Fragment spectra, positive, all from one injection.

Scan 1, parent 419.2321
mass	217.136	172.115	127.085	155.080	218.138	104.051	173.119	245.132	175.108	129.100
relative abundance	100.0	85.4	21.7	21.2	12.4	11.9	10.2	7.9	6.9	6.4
label	C10H21N2OS+	C9H18NS+	C6H11N2O+	C7H11N2O2+	-	C4H10NS+	-	C11H21N2O2S+	C7H15N2O3+	C6H13N2O+
Assignment: Ion C18H35N4O5S+, likely [M+H]+ of C18H34N4O5S; structure open. Class: Polypeptides. Estimated probability 0.95. RT = 204 s.
Candidates for C18H34N4O5S [M+H]+, with the chance of each: 7% CSCCC(N)C(=O)NC(CC(C)C)C(=O)NCC(=O)NC(C(=O)O)C(C)C (in silico); 5% CCC(C)C(NC(=O)C(N)CCSC)C(=O)NCC(=O)NC(C(=O)O)C(C)C (in silico); 88% other

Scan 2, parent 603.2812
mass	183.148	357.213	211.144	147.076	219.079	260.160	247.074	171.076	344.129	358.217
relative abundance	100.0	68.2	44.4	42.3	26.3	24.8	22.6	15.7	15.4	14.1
label	C10H19N2O+	-	C11H19N2O2+	C5H11N2O3+	-	C11H22N3O4+	-	C7H11N2O3+	-	-
Assignment: Ion C25H43N6O9S+, likely [M+H]+ of C25H42N6O9S; structure open. Class: Polypeptides. Estimated probability 0.97. RT = 177 s.
Candidates for C25H42N6O9S [M+H]+, with the chance of each: 7% CSCCC(NC(=O)C(N)CC(=O)O)C(=O)N1CCCC1C(=O)NC(CC(C)C)C(=O)NC(CCC(N)=O)C(=O)O (in silico); 4% CCC(C)C(NC(=O)C1CCCN1C(=O)C(CCSC)NC(=O)C(N)CC(=O)O)C(=O)NC(CCC(N)=O)C(=O)O (in silico); 89% other

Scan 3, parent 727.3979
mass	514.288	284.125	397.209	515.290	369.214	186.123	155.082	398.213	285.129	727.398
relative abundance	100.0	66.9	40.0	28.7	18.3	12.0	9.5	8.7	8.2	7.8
label	-	-	-	-	-	C8H16N3O2+	C7H11N2O2+	-	-	C32H55N8O11+ precursor
Assignment: Ion C32H55N8O11+, likely [M+H]+ of C32H54N8O11; structure open. Class: Carboxylic acids and derivatives. Estimated probability 0.92. RT = 217 s.
Candidates for C32H54N8O11 [M+H]+, with the chance of each: 8% CCC(C)C(NC(=O)C(CCC(=O)O)NC(=O)CNC(=O)C1CCCN1C(=O)C(NC(=O)C(N)CC(N)=O)C(C)C)C(=O)NC(C(=O)O)C(C)C (in silico); 3% CC(C)CC(NC(=O)C(CCC(=O)O)NC(=O)CNC(=O)C1CCCN1C(=O)C(NC(=O)C(N)CC(N)=O)C(C)C)C(=O)NC(C(=O)O)C(C)C (in silico); 89% other

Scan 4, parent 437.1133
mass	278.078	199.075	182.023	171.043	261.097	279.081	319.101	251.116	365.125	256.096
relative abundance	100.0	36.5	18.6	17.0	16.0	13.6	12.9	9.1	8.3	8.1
label	-	-	-	-	C15H14N2NaO+	-	-	-	C19H22N2NaO2S+ loss of C2O3	-
Assignment: The ion is C21H22N2NaO5S+. Estimated probability 1.00. RT = 363 s

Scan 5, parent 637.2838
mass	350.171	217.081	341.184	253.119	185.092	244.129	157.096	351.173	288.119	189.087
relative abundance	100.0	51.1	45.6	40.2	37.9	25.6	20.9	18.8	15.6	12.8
label	-	-	C20H25N2O3+	-	C8H13N2O3+	C10H18N3O4+	C7H13N2O2+	-	C11H18N3O6+	-
Assignment: Ion C28H41N6O11+, likely [M+H]+ of C28H40N6O11; structure open. Class: Polypeptides. Estimated probability 0.94. RT = 196 s.
Candidates for C28H40N6O11 [M+H]+, with the chance of each: 10% CC(NC(=O)C(CC(=O)O)NC(=O)C(N)C(C)O)C(=O)N1CCCC1C(=O)NC(CO)C(=O)NC(Cc1ccccc1)C(=O)O (in silico); 90% other

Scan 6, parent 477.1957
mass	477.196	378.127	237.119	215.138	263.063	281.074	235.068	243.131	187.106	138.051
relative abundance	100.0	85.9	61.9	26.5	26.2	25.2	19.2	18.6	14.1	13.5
label	C20H30N4NaO8+ precursor	-	-	-	-	-	-	-	C8H15N2O3+	-
Assignment: Ion C20H30N4NaO8+, likely [M+Na]+ of C20H30N4O8; structure open. Class: Polypeptides. Estimated probability 0.92. RT = 152 s.
Candidates for C20H30N4O8 [M+Na]+, with the chance of each: 21% CC(C)C(NC(=O)C1CCCN1C(=O)C(CCC(=O)O)NC(=O)C1CCC(=O)N1)C(=O)O (in silico); 79% other

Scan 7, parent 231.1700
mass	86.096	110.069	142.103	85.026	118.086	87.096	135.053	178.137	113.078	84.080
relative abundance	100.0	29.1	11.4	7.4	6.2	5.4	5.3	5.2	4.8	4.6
label	C5H12N+	-	-	-	C5H12NO2+	-	-	-	-	C5H10N+
Assignment: Ion C11H23N2O3+, likely [M+H]+ of C11H22N2O3; structure open. Class: Carboxylic acids and derivatives. Estimated probability 0.92. RT = 44 s

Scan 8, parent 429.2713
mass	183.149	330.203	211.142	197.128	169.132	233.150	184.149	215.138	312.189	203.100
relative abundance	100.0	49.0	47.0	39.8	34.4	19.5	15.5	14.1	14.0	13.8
label	C10H19N2O+	-	C11H19N2O2+	C10H17N2O2+	C9H17N2O+	C10H21N2O4+	-	C10H19N2O3+	C15H26N3O4+	-
Assignment: The ion is C20H37N4O6+. Class: Polypeptides. Estimated probability 1.00. RT = 128 s

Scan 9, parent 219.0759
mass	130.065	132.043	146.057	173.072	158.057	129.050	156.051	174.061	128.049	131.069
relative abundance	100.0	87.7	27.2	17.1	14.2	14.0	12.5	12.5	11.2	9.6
label	C9H8N+ loss of C2H3NO3	C8H6NO+ loss of C3H5NO2	-	-	-	-	-	-	C9H6N+ loss of C2H5NO3	-
Assignment: The ion is C11H11N2O3+. Estimated probability 1.00. RT = 292 s

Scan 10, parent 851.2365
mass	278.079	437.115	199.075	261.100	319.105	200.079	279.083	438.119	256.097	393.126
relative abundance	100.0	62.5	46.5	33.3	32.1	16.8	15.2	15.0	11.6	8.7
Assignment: The ion is C42H44N4NaO10S2+. Class: Carboxylic acids and derivatives. Estimated probability 1.00. RT = 363 s

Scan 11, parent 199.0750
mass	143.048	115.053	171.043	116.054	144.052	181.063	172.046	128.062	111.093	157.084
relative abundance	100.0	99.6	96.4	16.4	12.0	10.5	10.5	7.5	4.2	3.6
label	C10H7O+ loss of C3H4O	C9H7+ loss of C4H4O2	C11H7O2+ loss of C2H4	-	-	C13H9O+ loss of H2O	-	-	-	-
Assignment: The ion is C13H11O2+. Estimated probability 1.00. RT = 364 s.
Candidates for C13H12O3 [M+H-H2O]+, with the chance of each: 43% 2-ethoxynaphthalene-1-carboxylic acid, CCOc1ccc2ccccc2c1C(=O)O; 5% 1-ethoxynaphthalene-2-carboxylic acid, CCOc1c(C(=O)O)ccc2ccccc12; 52% other

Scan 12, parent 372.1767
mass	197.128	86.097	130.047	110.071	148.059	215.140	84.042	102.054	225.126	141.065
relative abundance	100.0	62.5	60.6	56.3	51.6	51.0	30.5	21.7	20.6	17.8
label	C10H17N2O2+	C5H12N+	-	C5H8N3+	C5H10NO4+	C10H19N2O3+	-	C4H8NO2+	-	C6H9N2O2+
Assignment: The ion is C16H26N3O7+. Estimated probability 0.94. RT = 144 s.
Candidates, with the chance of each: 12% Glu-Leu-Glu, CC(C)CC(NC(=O)C(N)CCC(=O)O)C(=O)NC(CCC(=O)O)C(=O)O as [M+H-H2O]+; 4% CC(C)CC(NC(=O)C1CCC(=O)N1)C(=O)NC(CCC(=O)O)C(=O)O as [M+H]+ (in silico); 3% CCC(C)C(NC(=O)C1CCC(=O)N1)C(=O)NC(CCC(=O)O)C(=O)O as [M+H]+ (in silico); 81% other

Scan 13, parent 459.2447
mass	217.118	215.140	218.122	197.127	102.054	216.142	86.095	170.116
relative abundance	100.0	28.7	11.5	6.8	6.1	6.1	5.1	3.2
label	C9H17N2O4+	C10H19N2O3+	-	C10H17N2O2+	C4H8NO2+	-	C5H12N+	-
Assignment: The ion is C20H35N4O8+. Class: Polypeptides. Estimated probability 0.93. RT = 99 s

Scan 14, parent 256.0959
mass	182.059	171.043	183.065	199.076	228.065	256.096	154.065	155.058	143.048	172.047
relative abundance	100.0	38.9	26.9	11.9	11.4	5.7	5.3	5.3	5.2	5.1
label	C12H8NO+ loss of C3H6O2	C11H7O2+ loss of C4H7NO	-	C13H11O2+ loss of C2H3NO	C13H10NO3+ loss of C2H4	C15H14NO3+ precursor	C11H8N+	-	C10H7O+	-
Assignment: The ion is C15H14NO3+. Estimated probability 0.99. RT = 363 s

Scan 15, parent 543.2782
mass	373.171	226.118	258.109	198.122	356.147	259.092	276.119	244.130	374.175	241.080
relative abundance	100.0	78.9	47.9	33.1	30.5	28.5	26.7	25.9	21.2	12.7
label	-	C10H16N3O3+	-	C9H16N3O2+	C20H22NO5+	-	-	-	-	C10H13N2O5+
Assignment: Ion C23H39N6O9+, likely [M+H]+ of C23H38N6O9; structure open. Estimated probability 0.94. RT = 137 s

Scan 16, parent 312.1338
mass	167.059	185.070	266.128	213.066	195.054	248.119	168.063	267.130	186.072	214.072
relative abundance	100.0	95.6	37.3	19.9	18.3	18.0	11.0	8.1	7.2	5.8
label	C11H7N2+	C11H9N2O+	C16H16N3O+ loss of CH2O2	C12H9N2O2+ loss of C5H9NO	C12H7N2O+	C16H14N3+ loss of CH2O2 + H2O	-	-	-	-
Assignment: The ion is C17H18N3O3+. Estimated probability 1.00. RT = 369 s

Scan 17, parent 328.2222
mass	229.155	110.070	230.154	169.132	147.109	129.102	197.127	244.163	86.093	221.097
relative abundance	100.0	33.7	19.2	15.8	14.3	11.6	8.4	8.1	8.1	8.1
label	C11H21N2O3+ loss of C5H9NO	C5H8N3+	C15H20NO+ loss of CH10N2O3	C9H17N2O+	-	C6H13N2O+	C10H17N2O2+	C11H22N3O3+ loss of C5H8O	-	-
Assignment: Ion C16H30N3O4+, likely [M+H]+ of C16H29N3O4; structure open. Estimated probability 0.97. RT = 164 s.
Candidates for C16H29N3O4 [M+H]+, with the chance of each: 19% Diprotin B, CC(C)CC(NC(=O)C1CCCN1C(=O)C(N)C(C)C)C(=O)O; 14% CCC(C)C(NC(=O)C1CCCN1C(=O)C(N)C(C)C)C(=O)O; 67% other

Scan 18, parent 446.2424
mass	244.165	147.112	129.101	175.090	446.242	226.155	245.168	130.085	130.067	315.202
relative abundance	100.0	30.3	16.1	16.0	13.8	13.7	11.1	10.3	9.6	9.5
label	C11H22N3O3+	C6H15N2O2+	C6H13N2O+	C7H15N2OS+	C19H36N5O5S+ precursor	C11H20N3O2+	-	C6H12NO2+	C6H12NS+	C14H27N4O4+
Assignment: Ion C19H36N5O5S+, likely [M+H]+ of C19H35N5O5S; structure open. Class: Polypeptides. Estimated probability 0.99. RT = 20 s.
Candidates for C19H35N5O5S [M+H]+, with the chance of each: 21% CSCCC(N)C(=O)NC(C)C(=O)N1CCCC1C(=O)NC(CCCCN)C(=O)O (in silico); 79% other

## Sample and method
Organism or sample type: Staphylococcus aureus
Acquired on: impact
Sample metadata: medium: CA-MHB; time: 4.50 h; method: positive polarity, MS2; strain: D592
Data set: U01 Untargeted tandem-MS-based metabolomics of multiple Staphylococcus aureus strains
